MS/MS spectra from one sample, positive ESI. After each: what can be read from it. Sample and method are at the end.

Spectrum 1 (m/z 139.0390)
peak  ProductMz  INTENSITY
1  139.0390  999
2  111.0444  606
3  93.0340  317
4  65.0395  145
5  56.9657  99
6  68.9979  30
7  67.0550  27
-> Composition C7H7O3+; not identified further. CE 27.5.
Peak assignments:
- 65.0395 = C5H5+ (loss of C2H2O3)
- 67.0550 = C5H7+ (loss of C2O3)
- 68.9979 = C3HO2+ (loss of C4H6O)
- 93.0340 = C6H5O+ (loss of CH2O2)
- 111.0444 = C6H7O2+ (loss of CO)
- 139.0390 = precursor

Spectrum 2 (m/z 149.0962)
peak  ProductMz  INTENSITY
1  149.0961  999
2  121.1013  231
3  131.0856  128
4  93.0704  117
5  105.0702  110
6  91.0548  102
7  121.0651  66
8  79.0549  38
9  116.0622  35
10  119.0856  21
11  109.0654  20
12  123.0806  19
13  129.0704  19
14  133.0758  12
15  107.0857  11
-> Composition C10H13O+; not identified further. CE 27.5.
Peak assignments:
- 79.0549 = C6H7+ (loss of C4H6O)
- 91.0548 = C7H7+ (loss of C3H6O)
- 93.0704 = C7H9+ (loss of C3H4O)
- 105.0702 = C8H9+ (loss of C2H4O)
- 107.0857 = C8H11+ (loss of C2H2O)
- 109.0654 = C7H9O+ (loss of C3H4)
- 116.0622 = C9H8+•
- 119.0856 = C9H11+ (loss of CH2O)
- 121.0651 = C8H9O+ (loss of C2H4)
- 121.1013 = C9H13+ (loss of CO)
- 123.0806 = C8H11O+ (loss of C2H2)
- 131.0856 = C10H11+ (loss of H2O)
- 149.0961 = precursor

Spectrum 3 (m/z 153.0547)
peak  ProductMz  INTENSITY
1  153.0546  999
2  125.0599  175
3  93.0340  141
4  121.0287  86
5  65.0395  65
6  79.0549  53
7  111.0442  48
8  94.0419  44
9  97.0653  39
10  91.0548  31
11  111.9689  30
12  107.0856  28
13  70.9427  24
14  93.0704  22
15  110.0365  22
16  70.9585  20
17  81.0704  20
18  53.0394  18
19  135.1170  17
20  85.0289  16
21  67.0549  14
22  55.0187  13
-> Composition C8H9O3+; not identified further. CE 27.5.
Peak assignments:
- 53.0394 = C4H5+
- 55.0187 = C3H3O+ (loss of C5H6O2)
- 65.0395 = C5H5+ (loss of C3H4O3)
- 67.0549 = C5H7+ (loss of C3H2O3)
- 79.0549 = C6H7+ (loss of C2H2O3)
- 81.0704 = C6H9+ (loss of C2O3)
- 85.0289 = C4H5O2+ (loss of C4H4O)
- 91.0548 = C7H7+ (loss of CH2O3)
- 93.0340 = C6H5O+ (loss of C2H4O2)
- 94.0419 = C6H6O+•
- 97.0653 = C6H9O+ (loss of C2O2)
- 110.0365 = C6H6O2+•
- 111.0442 = C6H7O2+ (loss of C2H2O)
- 121.0287 = C7H5O2+ (loss of CH4O)
- 125.0599 = C7H9O2+ (loss of CO)
- 153.0546 = precursor

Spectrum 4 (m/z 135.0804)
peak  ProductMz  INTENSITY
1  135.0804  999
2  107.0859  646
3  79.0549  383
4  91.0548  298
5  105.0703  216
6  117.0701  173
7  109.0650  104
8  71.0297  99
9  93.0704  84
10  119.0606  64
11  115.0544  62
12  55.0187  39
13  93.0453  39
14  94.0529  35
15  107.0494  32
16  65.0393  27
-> Composition C9H11O+; not identified further. CE 27.5.
Peak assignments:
- 55.0187 = C3H3O+ (loss of C6H8)
- 65.0393 = C5H5+ (loss of C4H6O)
- 79.0549 = C6H7+ (loss of C3H4O)
- 91.0548 = C7H7+ (loss of C2H4O)
- 93.0704 = C7H9+ (loss of C2H2O)
- 105.0703 = C8H9+ (loss of CH2O)
- 107.0494 = C7H7O+ (loss of C2H4)
- 107.0859 = C8H11+ (loss of CO)
- 109.0650 = C7H9O+ (loss of C2H2)
- 117.0701 = C9H9+ (loss of H2O)
- 135.0804 = precursor

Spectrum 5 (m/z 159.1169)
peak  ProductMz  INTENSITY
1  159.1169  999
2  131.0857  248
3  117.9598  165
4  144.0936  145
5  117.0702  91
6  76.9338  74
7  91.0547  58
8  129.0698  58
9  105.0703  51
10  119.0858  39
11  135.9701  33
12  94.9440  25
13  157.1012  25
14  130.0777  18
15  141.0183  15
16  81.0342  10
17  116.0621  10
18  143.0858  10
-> Composition C12H15+; not identified further. CE 27.5.
Peak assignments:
- 91.0547 = C7H7+ (loss of C5H8)
- 105.0703 = C8H9+ (loss of C4H6)
- 117.0702 = C9H9+ (loss of C3H6)
- 119.0858 = C9H11+ (loss of C3H4)
- 129.0698 = C10H9+ (loss of C2H6)
- 131.0857 = C10H11+ (loss of C2H4)
- 143.0858 = C11H11+ (loss of CH4)
- 144.0936 = C11H12+•
- 159.1169 = precursor

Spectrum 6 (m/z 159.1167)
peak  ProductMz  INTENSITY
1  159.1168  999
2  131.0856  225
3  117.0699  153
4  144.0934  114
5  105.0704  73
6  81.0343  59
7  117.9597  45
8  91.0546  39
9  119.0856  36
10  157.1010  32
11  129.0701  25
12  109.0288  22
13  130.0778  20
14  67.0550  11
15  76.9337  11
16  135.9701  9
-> Composition C12H15+; not identified further. CE 27.5.
Peak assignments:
- 67.0550 = C5H7+ (loss of C7H8)
- 91.0546 = C7H7+ (loss of C5H8)
- 105.0704 = C8H9+ (loss of C4H6)
- 117.0699 = C9H9+ (loss of C3H6)
- 119.0856 = C9H11+ (loss of C3H4)
- 129.0701 = C10H9+ (loss of C2H6)
- 131.0856 = C10H11+ (loss of C2H4)
- 144.0934 = C11H12+•
- 159.1168 = precursor

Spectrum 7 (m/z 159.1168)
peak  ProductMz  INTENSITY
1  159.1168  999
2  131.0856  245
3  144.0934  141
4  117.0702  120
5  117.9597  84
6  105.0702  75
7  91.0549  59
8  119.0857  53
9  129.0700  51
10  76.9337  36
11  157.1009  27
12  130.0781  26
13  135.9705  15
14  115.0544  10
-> Composition C12H15+; not identified further. CE 27.5.
Peak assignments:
- 91.0549 = C7H7+ (loss of C5H8)
- 105.0702 = C8H9+ (loss of C4H6)
- 115.0544 = C9H7+ (loss of C3H8)
- 117.0702 = C9H9+ (loss of C3H6)
- 119.0857 = C9H11+ (loss of C3H4)
- 129.0700 = C10H9+ (loss of C2H6)
- 130.0781 = C10H10+•
- 131.0856 = C10H11+ (loss of C2H4)
- 144.0934 = C11H12+•
- 159.1168 = precursor

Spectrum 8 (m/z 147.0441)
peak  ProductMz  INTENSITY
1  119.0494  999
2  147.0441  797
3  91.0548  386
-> Composition C9H7O2+; not identified further. CE 27.5.
Peak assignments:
- 91.0548 = C7H7+ (loss of C2O2)
- 119.0494 = C8H7O+ (loss of CO)
- 147.0441 = precursor

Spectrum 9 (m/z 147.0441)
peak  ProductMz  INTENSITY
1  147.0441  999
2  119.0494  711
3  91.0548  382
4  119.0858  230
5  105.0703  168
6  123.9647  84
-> Composition C9H7O2+; not identified further. CE 27.5.
Peak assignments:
- 91.0548 = C7H7+ (loss of C2O2)
- 119.0494 = C8H7O+ (loss of CO)
- 147.0441 = precursor

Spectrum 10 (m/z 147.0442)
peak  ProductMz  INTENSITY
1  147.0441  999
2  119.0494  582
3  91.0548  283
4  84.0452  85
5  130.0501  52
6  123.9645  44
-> Composition C9H7O2+; not identified further. CE 27.5.
Peak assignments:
- 91.0548 = C7H7+ (loss of C2O2)
- 119.0494 = C8H7O+ (loss of CO)
- 147.0441 = precursor

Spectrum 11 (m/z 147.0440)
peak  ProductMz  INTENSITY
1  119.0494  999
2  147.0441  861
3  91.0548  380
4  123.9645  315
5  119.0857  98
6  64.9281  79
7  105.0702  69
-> Composition C9H7O2+; not identified further. CE 27.5.
Peak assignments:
- 91.0548 = C7H7+ (loss of C2O2)
- 119.0494 = C8H7O+ (loss of CO)
- 147.0441 = precursor

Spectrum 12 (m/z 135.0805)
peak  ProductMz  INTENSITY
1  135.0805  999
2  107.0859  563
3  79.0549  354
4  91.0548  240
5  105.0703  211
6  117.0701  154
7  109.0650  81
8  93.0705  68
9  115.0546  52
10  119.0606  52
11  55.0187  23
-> Composition C9H11O+; not identified further. CE 27.5.
Peak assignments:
- 55.0187 = C3H3O+ (loss of C6H8)
- 79.0549 = C6H7+ (loss of C3H4O)
- 91.0548 = C7H7+ (loss of C2H4O)
- 93.0705 = C7H9+ (loss of C2H2O)
- 105.0703 = C8H9+ (loss of CH2O)
- 107.0859 = C8H11+ (loss of CO)
- 109.0650 = C7H9O+ (loss of C2H2)
- 117.0701 = C9H9+ (loss of H2O)
- 135.0805 = precursor

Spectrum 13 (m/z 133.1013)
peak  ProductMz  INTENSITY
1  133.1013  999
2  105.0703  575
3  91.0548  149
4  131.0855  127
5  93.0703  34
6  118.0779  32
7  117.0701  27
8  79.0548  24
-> Composition C10H13+; not identified further. CE 27.5.
Peak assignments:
- 79.0548 = C6H7+ (loss of C4H6)
- 91.0548 = C7H7+ (loss of C3H6)
- 93.0703 = C7H9+ (loss of C3H4)
- 105.0703 = C8H9+ (loss of C2H4)
- 117.0701 = C9H9+ (loss of CH4)
- 133.1013 = precursor

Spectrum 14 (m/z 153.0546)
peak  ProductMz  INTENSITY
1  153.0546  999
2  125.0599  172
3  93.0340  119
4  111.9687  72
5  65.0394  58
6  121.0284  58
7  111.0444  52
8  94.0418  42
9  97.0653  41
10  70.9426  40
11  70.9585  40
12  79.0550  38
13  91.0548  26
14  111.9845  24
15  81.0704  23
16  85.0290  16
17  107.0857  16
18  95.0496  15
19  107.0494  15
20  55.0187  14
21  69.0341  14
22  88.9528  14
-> Composition C8H9O3+; not identified further. CE 27.5.
Peak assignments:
- 55.0187 = C3H3O+ (loss of C5H6O2)
- 65.0394 = C5H5+ (loss of C3H4O3)
- 69.0341 = C4H5O+ (loss of C4H4O2)
- 79.0550 = C6H7+ (loss of C2H2O3)
- 81.0704 = C6H9+ (loss of C2O3)
- 85.0290 = C4H5O2+ (loss of C4H4O)
- 91.0548 = C7H7+ (loss of CH2O3)
- 93.0340 = C6H5O+ (loss of C2H4O2)
- 94.0418 = C6H6O+•
- 95.0496 = C6H7O+ (loss of C2H2O2)
- 97.0653 = C6H9O+ (loss of C2O2)
- 107.0494 = C7H7O+ (loss of CH2O2)
- 111.0444 = C6H7O2+ (loss of C2H2O)
- 121.0284 = C7H5O2+ (loss of CH4O)
- 125.0599 = C7H9O2+ (loss of CO)
- 153.0546 = precursor

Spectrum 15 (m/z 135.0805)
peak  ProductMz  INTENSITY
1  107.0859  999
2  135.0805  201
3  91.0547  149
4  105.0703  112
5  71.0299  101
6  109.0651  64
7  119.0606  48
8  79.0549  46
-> Composition C9H11O+; not identified further. Class: Benzene and substituted derivatives. CE 27.5.
Peak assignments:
- 79.0549 = C6H7+ (loss of C3H4O)
- 91.0547 = C7H7+ (loss of C2H4O)
- 105.0703 = C8H9+ (loss of CH2O)
- 107.0859 = C8H11+ (loss of CO)
- 109.0651 = C7H9O+ (loss of C2H2)
- 135.0805 = precursor

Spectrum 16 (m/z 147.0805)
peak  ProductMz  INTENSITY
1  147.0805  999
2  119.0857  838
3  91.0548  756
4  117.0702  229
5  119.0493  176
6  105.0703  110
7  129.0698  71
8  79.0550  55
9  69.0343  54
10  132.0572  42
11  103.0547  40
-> Composition C10H11O+; not identified further. Class: Benzene and substituted derivatives. CE 27.5.
Peak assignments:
- 69.0343 = C4H5O+ (loss of C6H6)
- 79.0550 = C6H7+ (loss of C4H4O)
- 91.0548 = C7H7+ (loss of C3H4O)
- 103.0547 = C8H7+ (loss of C2H4O)
- 105.0703 = C8H9+ (loss of C2H2O)
- 117.0702 = C9H9+ (loss of CH2O)
- 119.0493 = C8H7O+ (loss of C2H4)
- 119.0857 = C9H11+ (loss of CO)
- 129.0698 = C10H9+ (loss of H2O)
- 147.0805 = precursor
Candidates, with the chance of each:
- 2-Methyl-3-phenyl-2-propenal, CC(C=O)=Cc1ccccc1 as [M+H]+ 30%
- 5-(cyclopenten-1-yl)-4-hydroxycyclopent-2-en-1-one, O=C1C=CC(O)C1C1=CCCC1 as [M+H-H2O]+ 8%
- 2-phenylbut-3-enal, C=CC(C=O)c1ccccc1 as [M+H]+ 5%
- none of these 57%

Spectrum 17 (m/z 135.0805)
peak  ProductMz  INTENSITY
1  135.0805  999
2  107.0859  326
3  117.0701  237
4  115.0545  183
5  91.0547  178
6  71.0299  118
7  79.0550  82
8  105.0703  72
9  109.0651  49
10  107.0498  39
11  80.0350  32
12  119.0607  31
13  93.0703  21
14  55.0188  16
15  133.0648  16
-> Composition C9H11O+; not identified further. CE 27.5.
Peak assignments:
- 55.0188 = C3H3O+ (loss of C6H8)
- 79.0550 = C6H7+ (loss of C3H4O)
- 91.0547 = C7H7+ (loss of C2H4O)
- 93.0703 = C7H9+ (loss of C2H2O)
- 105.0703 = C8H9+ (loss of CH2O)
- 107.0498 = C7H7O+ (loss of C2H4)
- 107.0859 = C8H11+ (loss of CO)
- 109.0651 = C7H9O+ (loss of C2H2)
- 117.0701 = C9H9+ (loss of H2O)
- 135.0805 = precursor

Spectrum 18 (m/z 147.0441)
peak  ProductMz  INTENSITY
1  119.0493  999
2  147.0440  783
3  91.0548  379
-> Composition C9H7O2+; not identified further. CE 27.5.
Peak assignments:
- 91.0548 = C7H7+ (loss of C2O2)
- 119.0493 = C8H7O+ (loss of CO)
- 147.0440 = precursor

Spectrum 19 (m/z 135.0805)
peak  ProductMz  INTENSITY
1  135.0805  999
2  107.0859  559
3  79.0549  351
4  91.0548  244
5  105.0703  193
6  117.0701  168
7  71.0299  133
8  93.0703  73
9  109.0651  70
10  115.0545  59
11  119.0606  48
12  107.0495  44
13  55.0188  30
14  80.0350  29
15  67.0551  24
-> Composition C9H11O+; not identified further. CE 27.5.
Peak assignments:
- 55.0188 = C3H3O+ (loss of C6H8)
- 67.0551 = C5H7+ (loss of C4H4O)
- 79.0549 = C6H7+ (loss of C3H4O)
- 91.0548 = C7H7+ (loss of C2H4O)
- 93.0703 = C7H9+ (loss of C2H2O)
- 105.0703 = C8H9+ (loss of CH2O)
- 107.0495 = C7H7O+ (loss of C2H4)
- 107.0859 = C8H11+ (loss of CO)
- 109.0651 = C7H9O+ (loss of C2H2)
- 117.0701 = C9H9+ (loss of H2O)
- 135.0805 = precursor

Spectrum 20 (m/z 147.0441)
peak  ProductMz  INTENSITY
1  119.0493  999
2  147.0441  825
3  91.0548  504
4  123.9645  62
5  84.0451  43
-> Composition C9H7O2+; not identified further. CE 27.5.
Peak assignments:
- 91.0548 = C7H7+ (loss of C2O2)
- 119.0493 = C8H7O+ (loss of CO)
- 147.0441 = precursor

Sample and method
Study organism: Taxus wallichiana var. chinensis
Mass spectrometer: Q Exactive
Study: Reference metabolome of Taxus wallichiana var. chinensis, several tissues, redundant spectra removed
